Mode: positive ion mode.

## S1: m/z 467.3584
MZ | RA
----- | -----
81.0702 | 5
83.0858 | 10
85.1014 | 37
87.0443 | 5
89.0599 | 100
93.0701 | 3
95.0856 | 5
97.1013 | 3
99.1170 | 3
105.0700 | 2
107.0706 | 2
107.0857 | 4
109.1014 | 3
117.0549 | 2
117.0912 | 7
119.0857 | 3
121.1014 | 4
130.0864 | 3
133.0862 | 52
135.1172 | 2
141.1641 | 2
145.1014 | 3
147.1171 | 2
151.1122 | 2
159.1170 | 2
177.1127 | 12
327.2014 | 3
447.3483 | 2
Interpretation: The ion is C24H51O8+. Likely class: Organooxygen compounds. Elutes at 608 s.
Fragment ions: 81.0702: C6H9+; 83.0858: C6H11+; 85.1014: C6H13+; 87.0443: C4H7O2+; 89.0599: C4H9O2+; 95.0856: C7H11+; 117.0912: C6H13O2+; 177.1127: C8H17O4+

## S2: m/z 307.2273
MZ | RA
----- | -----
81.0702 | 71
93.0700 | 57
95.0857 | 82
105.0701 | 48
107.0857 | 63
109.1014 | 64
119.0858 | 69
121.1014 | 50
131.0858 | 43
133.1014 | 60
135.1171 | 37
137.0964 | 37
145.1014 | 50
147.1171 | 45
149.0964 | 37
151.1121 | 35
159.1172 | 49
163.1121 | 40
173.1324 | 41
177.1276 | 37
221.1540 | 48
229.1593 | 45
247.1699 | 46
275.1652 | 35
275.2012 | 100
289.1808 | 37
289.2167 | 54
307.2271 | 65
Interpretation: The ion is C19H31O3+. Elutes at 593 s.
Fragment ions: 81.0702: C6H9+; 93.0700: C7H9+; 95.0857: C7H11+; 105.0701: C8H9+; 107.0857: C8H11+; 109.1014: C8H13+; 119.0858: C9H11+; 121.1014: C9H13+; 131.0858: C10H11+; 135.1171: C10H15+; 137.0964: C9H13O+; 145.1014: C11H13+; 147.1171: C11H15+; 149.0964: C10H13O+; 151.1121: C10H15O+; 159.1172: C12H15+; 163.1121: C11H15O+; 173.1324: C13H17+; 177.1276: C12H17O+; 221.1540: C14H21O2+; 229.1593: C16H21O+; 247.1699: C16H23O2+; 275.2012: C18H27O2+; 289.2167: C19H29O2+; 307.2271: C19H31O3+ precursor

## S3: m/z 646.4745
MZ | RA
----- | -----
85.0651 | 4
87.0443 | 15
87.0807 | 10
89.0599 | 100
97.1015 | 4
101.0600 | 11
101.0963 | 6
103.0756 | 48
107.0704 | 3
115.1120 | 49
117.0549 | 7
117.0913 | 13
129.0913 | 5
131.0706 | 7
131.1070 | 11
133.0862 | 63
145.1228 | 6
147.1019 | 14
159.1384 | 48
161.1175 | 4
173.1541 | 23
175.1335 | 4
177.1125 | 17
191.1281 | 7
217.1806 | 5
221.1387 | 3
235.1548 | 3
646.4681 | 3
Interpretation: C31H68NO12+; most likely C31H64O12 as [M+NH4]+. No structure assigned. Elutes at 563 s.
Fragment ions: 85.0651: C5H9O+; 87.0443: C4H7O2+; 87.0807: C5H11O+; 89.0599: C4H9O2+; 97.1015: C7H13+; 101.0600: C5H9O2+; 101.0963: C6H13O+; 103.0756: C5H11O2+; 115.1120: C7H15O+; 117.0549: C5H9O3+; 117.0913: C6H13O2+; 129.0913: C7H13O2+; 131.0706: C6H11O3+; 131.1070: C7H15O2+; 145.1228: C8H17O2+; 147.1019: C7H15O3+; 159.1384: C9H19O2+; 161.1175: C8H17O3+; 173.1541: C10H21O2+; 175.1335: C9H19O3+; 177.1125: C8H17O4+; 191.1281: C9H19O4+; 217.1806: C12H25O3+; 646.4681: C31H68NO12+ precursor

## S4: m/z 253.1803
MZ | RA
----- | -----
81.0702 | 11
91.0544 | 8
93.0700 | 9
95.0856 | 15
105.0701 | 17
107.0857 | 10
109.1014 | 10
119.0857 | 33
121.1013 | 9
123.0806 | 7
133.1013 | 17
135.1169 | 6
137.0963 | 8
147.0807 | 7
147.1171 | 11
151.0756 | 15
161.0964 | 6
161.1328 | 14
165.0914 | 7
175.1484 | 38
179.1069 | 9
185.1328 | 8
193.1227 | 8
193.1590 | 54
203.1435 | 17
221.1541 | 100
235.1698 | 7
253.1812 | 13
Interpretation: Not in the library, but it fragments like 3,4-Dimethyl-5-pentyl-2-furanpropanoic acid (CCCCCc1oc(CCC(=O)O)c(C)c1C) offset by +14.0157 = +CH2. Likely C15H24O3, observed as [M+H]+. Most simply one more CH2 (methylated form or homolog), position undetermined. Treat the relationship as a lead only. Elutes at 592 s.
Fragment ions: 81.0702: C6H9+; 91.0544: C7H7+; 93.0700: C7H9+; 95.0856: C7H11+; 105.0701: C8H9+; 107.0857: C8H11+; 109.1014: C8H13+; 119.0857: C9H11+; 121.1013: C9H13+; 123.0806: C8H11O+; 137.0963: C9H13O+; 147.1171: C11H15+; 151.0756: C9H11O2+; 161.1328: C12H17+; 165.0914: C10H13O2+; 175.1484: C13H19+; 179.1069: C11H15O2+; 193.1590: C13H21O+; 203.1435: C14H19O+; 221.1541: C14H21O2+; 235.1698: C15H23O2+; 253.1812: C15H25O3+ precursor

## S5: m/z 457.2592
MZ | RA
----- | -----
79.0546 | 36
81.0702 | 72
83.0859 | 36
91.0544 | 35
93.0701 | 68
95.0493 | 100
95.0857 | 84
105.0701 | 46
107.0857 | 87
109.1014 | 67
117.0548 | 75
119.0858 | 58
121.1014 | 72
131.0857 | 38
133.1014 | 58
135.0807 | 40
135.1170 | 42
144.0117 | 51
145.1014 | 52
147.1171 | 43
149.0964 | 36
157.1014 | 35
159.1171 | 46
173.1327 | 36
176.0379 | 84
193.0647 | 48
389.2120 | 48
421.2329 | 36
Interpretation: The ion is C27H37O6+. Elutes at 608 s.
Fragment ions: 79.0546: C6H7+; 81.0702: C6H9+; 83.0859: C6H11+; 91.0544: C7H7+; 93.0701: C7H9+; 95.0493: C6H7O+; 95.0857: C7H11+; 105.0701: C8H9+; 107.0857: C8H11+; 109.1014: C8H13+; 117.0548: C5H9O3+; 119.0858: C9H11+; 121.1014: C9H13+; 131.0857: C10H11+; 135.0807: C9H11O+; 135.1170: C10H15+; 145.1014: C11H13+; 147.1171: C11H15+; 149.0964: C10H13O+; 157.1014: C12H13+; 159.1171: C12H15+; 173.1327: C13H17+; 193.0647: C14H9O+; 389.2120: C26H29O3+

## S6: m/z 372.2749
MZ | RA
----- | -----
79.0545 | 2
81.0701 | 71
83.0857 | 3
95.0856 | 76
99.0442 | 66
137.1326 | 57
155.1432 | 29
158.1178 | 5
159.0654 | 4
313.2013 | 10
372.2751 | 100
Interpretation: The ion is C20H38NO5+. Elutes at 572 s.
Fragment ions: 81.0701: C6H9+; 95.0856: C7H11+; 99.0442: C5H7O2+; 137.1326: C10H17+; 155.1432: C10H19O+; 158.1178: C8H16NO2+; 159.0654: C7H11O4+; 313.2013: C17H29O5+; 372.2751: C20H38NO5+ precursor

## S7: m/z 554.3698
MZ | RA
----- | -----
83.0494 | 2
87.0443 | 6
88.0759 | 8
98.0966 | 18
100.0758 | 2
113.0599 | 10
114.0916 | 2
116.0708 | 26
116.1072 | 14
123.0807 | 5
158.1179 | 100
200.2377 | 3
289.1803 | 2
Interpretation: The ion is C30H52NO8+. Likely class: Organooxygen compounds. Elutes at 589 s.
Fragment ions: 87.0443: C4H7O2+; 88.0759: C4H10NO+; 98.0966: C6H12N+; 113.0599: C6H9O2+; 116.0708: C5H10NO2+; 116.1072: C6H14NO+; 123.0807: C8H11O+; 158.1179: C8H16NO2+

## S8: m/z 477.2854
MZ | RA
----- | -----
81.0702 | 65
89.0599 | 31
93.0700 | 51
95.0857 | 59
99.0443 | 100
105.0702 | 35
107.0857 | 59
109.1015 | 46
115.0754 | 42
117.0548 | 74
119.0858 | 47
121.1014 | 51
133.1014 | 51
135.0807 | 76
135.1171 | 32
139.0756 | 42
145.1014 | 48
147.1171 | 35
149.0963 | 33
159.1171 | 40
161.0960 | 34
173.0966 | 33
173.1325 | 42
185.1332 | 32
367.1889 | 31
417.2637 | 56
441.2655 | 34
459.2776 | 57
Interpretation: The ion is C27H41O7+. Elutes at 571 s.
Fragment ions: 81.0702: C6H9+; 93.0700: C7H9+; 95.0857: C7H11+; 99.0443: C5H7O2+; 105.0702: C8H9+; 107.0857: C8H11+; 109.1015: C8H13+; 115.0754: C6H11O2+; 117.0548: C5H9O3+; 119.0858: C9H11+; 121.1014: C9H13+; 135.0807: C9H11O+; 135.1171: C10H15+; 139.0756: C8H11O2+; 145.1014: C11H13+; 147.1171: C11H15+; 149.0963: C10H13O+; 159.1171: C12H15+; 161.0960: C11H13O+; 173.0966: C12H13O+; 173.1325: C13H17+; 185.1332: C14H17+; 417.2637: C25H37O5+; 441.2655: C27H37O5+

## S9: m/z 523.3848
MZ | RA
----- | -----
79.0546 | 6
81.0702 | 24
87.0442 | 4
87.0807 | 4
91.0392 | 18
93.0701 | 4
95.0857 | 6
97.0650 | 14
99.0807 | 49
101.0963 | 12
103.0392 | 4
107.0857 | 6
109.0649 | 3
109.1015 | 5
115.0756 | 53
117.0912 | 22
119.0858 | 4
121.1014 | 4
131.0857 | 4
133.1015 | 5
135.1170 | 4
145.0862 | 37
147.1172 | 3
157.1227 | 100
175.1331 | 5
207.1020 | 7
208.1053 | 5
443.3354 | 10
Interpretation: The ion is C27H55O9+. This ion alone may not settle the call. Elutes at 601 s.
Fragment ions: 79.0546: C6H7+; 81.0702: C6H9+; 87.0442: C4H7O2+; 87.0807: C5H11O+; 91.0392: C3H7O3+; 93.0701: C7H9+; 95.0857: C7H11+; 97.0650: C6H9O+; 99.0807: C6H11O+; 101.0963: C6H13O+; 103.0392: C4H7O3+; 107.0857: C8H11+; 109.1015: C8H13+; 115.0756: C6H11O2+; 117.0912: C6H13O2+; 121.1014: C9H13+; 145.0862: C7H13O3+; 157.1227: C9H17O2+; 175.1331: C9H19O3+; 207.1020: C12H15O3+

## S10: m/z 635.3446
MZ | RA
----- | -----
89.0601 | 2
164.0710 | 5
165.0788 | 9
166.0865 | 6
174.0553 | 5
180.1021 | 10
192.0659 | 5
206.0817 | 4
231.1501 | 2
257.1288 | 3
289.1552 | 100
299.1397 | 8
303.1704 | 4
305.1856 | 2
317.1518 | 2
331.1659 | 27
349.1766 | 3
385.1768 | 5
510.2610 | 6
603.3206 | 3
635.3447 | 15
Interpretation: C35H47N4O7+; most likely C35H46N4O7 as [M+H]+. No structure assigned. Likely class: Tetrapyrroles and derivatives. Elutes at 563 s.
Fragment ions: 164.0710: C9H10NO2+; 166.0865: C9H12NO2+; 174.0553: C10H8NO2+; 180.1021: C10H14NO2+; 192.0659: C10H10NO3+; 289.1552: C16H21N2O3+; 299.1397: C17H19N2O3+; 331.1659: C18H23N2O4+; 385.1768: C21H25N2O5+; 510.2610: C28H36N3O6+; 635.3447: C35H47N4O7+ precursor

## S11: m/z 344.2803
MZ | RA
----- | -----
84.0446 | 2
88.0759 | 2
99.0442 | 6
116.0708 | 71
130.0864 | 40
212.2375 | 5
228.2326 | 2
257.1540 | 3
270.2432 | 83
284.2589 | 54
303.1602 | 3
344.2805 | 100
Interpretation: The ion is C19H38NO4+. Elutes at 594 s.
Fragment ions: 99.0442: C5H7O2+; 116.0708: C5H10NO2+; 130.0864: C6H12NO2+; 212.2375: C14H30N+; 270.2432: C16H32NO2+; 284.2589: C17H34NO2+; 344.2805: C19H38NO4+ precursor

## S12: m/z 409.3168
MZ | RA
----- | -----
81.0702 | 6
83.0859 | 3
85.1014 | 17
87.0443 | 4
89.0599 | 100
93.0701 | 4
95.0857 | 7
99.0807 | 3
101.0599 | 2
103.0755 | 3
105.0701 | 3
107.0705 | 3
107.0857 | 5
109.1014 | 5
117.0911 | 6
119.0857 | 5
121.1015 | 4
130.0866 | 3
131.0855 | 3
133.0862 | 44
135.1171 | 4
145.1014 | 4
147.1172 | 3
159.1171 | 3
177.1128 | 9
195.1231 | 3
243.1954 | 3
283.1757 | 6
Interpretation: C21H45O7+; most likely C21H44O7 as [M+H]+. No structure assigned. Likely class: Organooxygen compounds. Elutes at 601 s.
Ranked candidates for C21H44O7 [M+H]+: CCCCCCCCCOCCOCCOCCOCCOCCOCCO: 0.37; something else: 0.63
Fragment ions: 81.0702: C6H9+; 85.1014: C6H13+; 89.0599: C4H9O2+; 93.0701: C7H9+; 95.0857: C7H11+; 107.0857: C8H11+; 109.1014: C8H13+; 117.0911: C6H13O2+; 119.0857: C9H11+; 121.1015: C9H13+; 177.1128: C8H17O4+; 283.1757: C12H27O7+

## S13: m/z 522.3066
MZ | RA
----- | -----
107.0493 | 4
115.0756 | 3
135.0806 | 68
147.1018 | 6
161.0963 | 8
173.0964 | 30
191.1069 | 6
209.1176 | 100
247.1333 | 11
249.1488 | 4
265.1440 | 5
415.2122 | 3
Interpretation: C28H44NO8+; most likely C28H40O8 as [M+NH4]+. No structure assigned. Likely class: Benzene and substituted derivatives. Elutes at 578 s.
Fragment ions: 107.0493: C7H7O+; 135.0806: C9H11O+; 147.1018: C7H15O3+; 161.0963: C11H13O+; 173.0964: C12H13O+; 191.1069: C12H15O2+; 209.1176: C12H17O3+; 247.1333: C15H19O3+; 265.1440: C15H21O4+

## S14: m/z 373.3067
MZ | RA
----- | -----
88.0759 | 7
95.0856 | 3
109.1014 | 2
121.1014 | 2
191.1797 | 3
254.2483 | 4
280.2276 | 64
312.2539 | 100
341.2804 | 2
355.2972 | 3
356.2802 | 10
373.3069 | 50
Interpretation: C20H41N2O4+; most likely C20H40N2O4 as [M+H]+. No structure assigned. Elutes at 580 s.
Fragment ions: 88.0759: C4H10NO+; 254.2483: C16H32NO+; 280.2276: C17H30NO2+; 312.2539: C18H34NO3+; 356.2802: C20H38NO4+; 373.3069: C20H41N2O4+ precursor

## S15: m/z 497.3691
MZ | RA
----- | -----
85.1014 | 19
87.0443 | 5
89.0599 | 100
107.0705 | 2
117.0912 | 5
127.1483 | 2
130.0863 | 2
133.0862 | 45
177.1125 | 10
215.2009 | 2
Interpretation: The ion is C25H53O9+. Likely class: Organooxygen compounds. Elutes at 599 s.
Fragment ions: 85.1014: C6H13+; 87.0443: C4H7O2+; 89.0599: C4H9O2+; 117.0912: C6H13O2+; 177.1125: C8H17O4+

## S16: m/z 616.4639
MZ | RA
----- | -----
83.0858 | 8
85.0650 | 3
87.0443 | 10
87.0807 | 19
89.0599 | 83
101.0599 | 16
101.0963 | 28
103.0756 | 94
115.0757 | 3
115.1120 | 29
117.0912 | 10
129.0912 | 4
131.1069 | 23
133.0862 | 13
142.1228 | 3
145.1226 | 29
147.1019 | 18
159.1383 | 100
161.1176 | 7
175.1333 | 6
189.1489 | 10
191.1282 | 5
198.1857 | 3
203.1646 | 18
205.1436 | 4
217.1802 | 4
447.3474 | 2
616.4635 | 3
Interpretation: C30H66NO11+; most likely C30H62O11 as [M+NH4]+. No structure assigned. Likely class: Organooxygen compounds. Elutes at 581 s.
Fragment ions: 83.0858: C6H11+; 87.0443: C4H7O2+; 87.0807: C5H11O+; 89.0599: C4H9O2+; 101.0599: C5H9O2+; 101.0963: C6H13O+; 103.0756: C5H11O2+; 115.1120: C7H15O+; 117.0912: C6H13O2+; 129.0912: C7H13O2+; 131.1069: C7H15O2+; 145.1226: C8H17O2+; 147.1019: C7H15O3+; 159.1383: C9H19O2+; 161.1176: C8H17O3+; 175.1333: C9H19O3+; 189.1489: C10H21O3+; 191.1282: C9H19O4+; 203.1646: C11H23O3+; 205.1436: C10H21O4+; 217.1802: C12H25O3+; 616.4635: C30H66NO11+ precursor

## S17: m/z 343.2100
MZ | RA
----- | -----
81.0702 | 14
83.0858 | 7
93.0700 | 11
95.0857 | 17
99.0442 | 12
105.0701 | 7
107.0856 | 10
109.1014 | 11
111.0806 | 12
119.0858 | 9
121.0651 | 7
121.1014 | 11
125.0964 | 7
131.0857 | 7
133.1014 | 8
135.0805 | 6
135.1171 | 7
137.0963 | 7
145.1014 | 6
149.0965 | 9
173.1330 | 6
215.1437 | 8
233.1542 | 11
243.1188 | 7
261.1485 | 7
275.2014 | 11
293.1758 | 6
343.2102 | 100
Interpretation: C16H32NaO6+; most likely C16H32O6 as [M+Na]+. No structure assigned. This ion alone may not settle the call. Elutes at 588 s.
Fragment ions: 81.0702: C6H9+; 83.0858: C6H11+; 93.0700: C7H9+; 95.0857: C7H11+; 99.0442: C5H7O2+; 105.0701: C8H9+; 107.0856: C8H11+; 109.1014: C8H13+; 111.0806: C7H11O+; 119.0858: C9H11+; 121.0651: C8H9O+; 121.1014: C9H13+; 125.0964: C8H13O+; 131.0857: C10H11+; 135.0805: C9H11O+; 135.1171: C10H15+; 137.0963: C9H13O+; 145.1014: C11H13+; 149.0965: C10H13O+; 173.1330: C13H17+; 215.1437: C15H19O+; 233.1542: C15H21O2+; 343.2102: C16H32NaO6+ precursor

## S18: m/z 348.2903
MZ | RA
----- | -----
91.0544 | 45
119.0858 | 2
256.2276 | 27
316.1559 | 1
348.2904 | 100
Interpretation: The ion is C22H38NO2+. Elutes at 587 s.
Fragment ions: 91.0544: C7H7+; 119.0858: C9H11+; 256.2276: C15H30NO2+; 348.2904: C22H38NO2+ precursor

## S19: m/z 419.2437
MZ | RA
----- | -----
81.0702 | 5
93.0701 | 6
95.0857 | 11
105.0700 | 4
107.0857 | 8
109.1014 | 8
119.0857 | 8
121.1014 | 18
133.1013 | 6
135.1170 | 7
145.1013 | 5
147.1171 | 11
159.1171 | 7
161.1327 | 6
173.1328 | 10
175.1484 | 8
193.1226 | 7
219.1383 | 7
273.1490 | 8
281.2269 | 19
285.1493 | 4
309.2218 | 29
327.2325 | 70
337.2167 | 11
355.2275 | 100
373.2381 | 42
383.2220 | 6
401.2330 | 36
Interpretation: The ion is C24H35O6+. Elutes at 569 s.
Fragment ions: 81.0702: C6H9+; 93.0701: C7H9+; 95.0857: C7H11+; 107.0857: C8H11+; 109.1014: C8H13+; 119.0857: C9H11+; 121.1014: C9H13+; 135.1170: C10H15+; 145.1013: C11H13+; 147.1171: C11H15+; 159.1171: C12H15+; 161.1327: C12H17+; 173.1328: C13H17+; 175.1484: C13H19+; 193.1226: C12H17O2+; 219.1383: C14H19O2+; 273.1490: C17H21O3+; 281.2269: C21H29+; 309.2218: C22H29O+; 327.2325: C22H31O2+; 337.2167: C23H29O2+; 355.2275: C23H31O3+; 373.2381: C23H33O4+; 383.2220: C24H31O4+; 401.2330: C24H33O5+

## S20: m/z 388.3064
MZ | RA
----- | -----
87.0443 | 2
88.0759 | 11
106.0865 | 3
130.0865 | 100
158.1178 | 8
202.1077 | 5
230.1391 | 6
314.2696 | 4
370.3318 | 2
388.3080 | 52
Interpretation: Ion formula probably C21H42NO5+. Elutes at 600 s.
Fragment ions: 88.0759: C4H10NO+; 130.0865: C6H12NO2+; 158.1178: C8H16NO2+; 202.1077: C9H16NO4+; 230.1391: C11H20NO4+; 388.3080: C21H42NO5+ precursor

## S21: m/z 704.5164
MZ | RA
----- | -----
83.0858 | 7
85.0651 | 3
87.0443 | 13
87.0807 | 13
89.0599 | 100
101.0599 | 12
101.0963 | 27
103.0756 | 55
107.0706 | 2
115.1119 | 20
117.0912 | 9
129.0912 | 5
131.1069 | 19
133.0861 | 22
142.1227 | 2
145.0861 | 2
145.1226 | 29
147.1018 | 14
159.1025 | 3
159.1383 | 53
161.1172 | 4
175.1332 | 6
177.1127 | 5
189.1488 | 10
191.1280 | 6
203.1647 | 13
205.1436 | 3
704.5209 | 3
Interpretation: C34H74NO13+; most likely C34H70O13 as [M+NH4]+. No structure assigned. Likely class: Organooxygen compounds. Elutes at 575 s.
Fragment ions: 83.0858: C6H11+; 87.0443: C4H7O2+; 87.0807: C5H11O+; 89.0599: C4H9O2+; 101.0599: C5H9O2+; 101.0963: C6H13O+; 103.0756: C5H11O2+; 115.1119: C7H15O+; 117.0912: C6H13O2+; 129.0912: C7H13O2+; 131.1069: C7H15O2+; 145.1226: C8H17O2+; 147.1018: C7H15O3+; 159.1383: C9H19O2+; 175.1332: C9H19O3+; 177.1127: C8H17O4+; 189.1488: C10H21O3+; 191.1280: C9H19O4+; 203.1647: C11H23O3+; 704.5209: C34H74NO13+ precursor

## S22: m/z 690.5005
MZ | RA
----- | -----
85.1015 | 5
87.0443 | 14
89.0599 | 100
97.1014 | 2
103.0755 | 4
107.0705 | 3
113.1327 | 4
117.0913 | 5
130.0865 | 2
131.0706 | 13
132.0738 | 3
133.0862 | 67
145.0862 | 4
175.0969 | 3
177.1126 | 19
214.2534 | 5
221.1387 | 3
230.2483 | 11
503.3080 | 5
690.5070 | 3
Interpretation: C33H72NO13+; most likely C33H68O13 as [M+NH4]+. No structure assigned. Likely class: Organooxygen compounds. Elutes at 595 s.
Ranked candidates for C33H68O13 [M+NH4]+: CCCCCCCCCOCCOCCOCCOCCOCCOCCOCCOCCOCCOCCOCCOCCO: 0.53; something else: 0.47
Fragment ions: 85.1015: C6H13+; 87.0443: C4H7O2+; 89.0599: C4H9O2+; 117.0913: C6H13O2+; 131.0706: C6H11O3+; 177.1126: C8H17O4+; 214.2534: C14H32N+; 230.2483: C14H32NO+; 503.3080: C22H47O12+; 690.5070: C33H72NO13+ precursor

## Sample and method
Source given for the study: environmental samples
MS platform: Q Exactive
Material: coastal water dissolved organic matter (PPL extract)
Study: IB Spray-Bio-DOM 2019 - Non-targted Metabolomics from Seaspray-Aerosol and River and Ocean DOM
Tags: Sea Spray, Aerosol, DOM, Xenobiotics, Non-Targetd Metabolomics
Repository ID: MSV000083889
